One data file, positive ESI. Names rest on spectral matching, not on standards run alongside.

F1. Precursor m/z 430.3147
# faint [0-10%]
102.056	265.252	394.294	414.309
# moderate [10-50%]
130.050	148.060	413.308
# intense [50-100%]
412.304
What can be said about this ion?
Ion C23H44NO6+, likely [M+H]+ of C23H43NO6; structure open. Class: Carboxylic acids and derivatives. RT 5.6 min.
Structure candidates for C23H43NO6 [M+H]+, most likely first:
- 30% 2-(12-hydroxyoctadecanoylamino)pentanedioic acid, CCCCCCC(O)CCCCCCCCCCC(=O)NC(CCC(=O)O)C(=O)O
- 9% 3-hydroxyoctadecanoyl glutamic acid, CCCCCCCCCCCCCCCC(O)CC(=O)NC(CCC(=O)O)C(=O)O (in silico)
- 61% not listed
Annotated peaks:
- 130.050: C5H8NO3+
- 148.060: C5H10NO4+
- 265.252: C18H33O+ (C5H11NO5 lost)
- 394.294: C23H40NO4+ (2 H2O lost)
- 412.304: C23H42NO5+ (H2O lost)

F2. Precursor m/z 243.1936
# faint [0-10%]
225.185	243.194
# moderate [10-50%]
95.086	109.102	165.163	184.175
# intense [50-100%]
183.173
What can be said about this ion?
Ion formula C14H27O3+; adduct and structure open. RT 5.8 min.
Annotated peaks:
- 95.086: C7H11+ (C7H16O3 lost)
- 109.102: C8H13+ (C6H14O3 lost)
- 165.163: C12H21+ (C2H6O3 lost)
- 183.173: C12H23O+ (C2H4O2 lost)
- 243.194: C14H27O3+ (precursor)

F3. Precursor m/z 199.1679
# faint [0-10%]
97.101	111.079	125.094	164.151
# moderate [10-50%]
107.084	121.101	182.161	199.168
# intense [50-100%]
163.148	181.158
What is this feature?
Level 2: gamma-Dodecalactone | C12H22O2 | [M+H]+ | CCCCCCCCC1CCC(=O)O1 No standard was run, so an isomer is possible. RT 5.9 min.
Annotated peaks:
- 97.101: C7H13+ (C5H10O2 lost)
- 107.084: C8H11+ (C4H12O2 lost)
- 111.079: C7H11O+ (C5H12O lost)
- 121.101: C9H13+ (C3H10O2 lost)
- 125.094: C8H13O+ (C4H10O lost)
- 163.148: C12H19+ (2 H2O lost)
- 181.158: C12H21O+ (H2O lost)
- 199.168: C12H23O2+ (precursor)

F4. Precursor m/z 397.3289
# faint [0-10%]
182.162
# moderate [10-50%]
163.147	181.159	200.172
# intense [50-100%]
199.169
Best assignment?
Ion formula C24H45O4+; adduct and structure open. Another ion of the same compound would help confirm this. RT 5.9 min.
Annotated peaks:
- 163.147: C12H19+
- 181.159: C12H21O+
- 199.169: C12H23O2+ (C12H22O2 lost)

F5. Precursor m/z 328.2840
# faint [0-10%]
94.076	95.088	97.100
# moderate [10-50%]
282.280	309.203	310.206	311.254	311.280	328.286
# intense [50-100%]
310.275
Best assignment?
Ion formula C19H38NO3+; adduct and structure open. RT 6.1 min.
Annotated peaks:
- 97.100: C7H13+
- 282.280: C18H36NO+ (CH2O2 lost)
- 310.275: C19H36NO2+ (H2O lost)
- 328.286: C19H38NO3+ (precursor)

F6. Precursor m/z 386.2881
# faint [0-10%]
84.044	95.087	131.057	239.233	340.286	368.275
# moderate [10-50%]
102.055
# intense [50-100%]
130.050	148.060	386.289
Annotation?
C21H39NO5, [M+H]+, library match (level 2). SMILES C(=O)(O)C(CCC(=O)O)NC(=O)CCCCCCCCCCCCCCC Chain, branch and double-bond positions are not determined. RT 6.5 min.
Annotated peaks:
- 84.044: C4H6NO+
- 95.087: C7H11+
- 102.055: C4H8NO2+
- 130.050: C5H8NO3+
- 148.060: C5H10NO4+
- 386.289: C21H40NO5+ (precursor)

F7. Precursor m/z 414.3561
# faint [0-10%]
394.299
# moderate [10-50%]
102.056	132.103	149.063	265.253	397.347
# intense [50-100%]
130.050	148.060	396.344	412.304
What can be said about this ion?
Ion formula C24H48NO4+; adduct and structure open. RT 6.6 min.
Annotated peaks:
- 102.056: C4H8NO2+
- 130.050: C5H8NO3+
- 132.103: C6H14NO2+
- 148.060: C5H10NO4+
- 265.253: C18H33O+ (C6H15NO3 lost)
- 396.344: C24H46NO3+ (H2O lost)

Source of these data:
Source: Homo sapiens
Mass spectrometer: maXis
Extract: 80% methanol
Clinical group: deceased
Method: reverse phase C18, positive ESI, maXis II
Treatment: decomposition of donor body outdoors
Material: skin swab
Dataset: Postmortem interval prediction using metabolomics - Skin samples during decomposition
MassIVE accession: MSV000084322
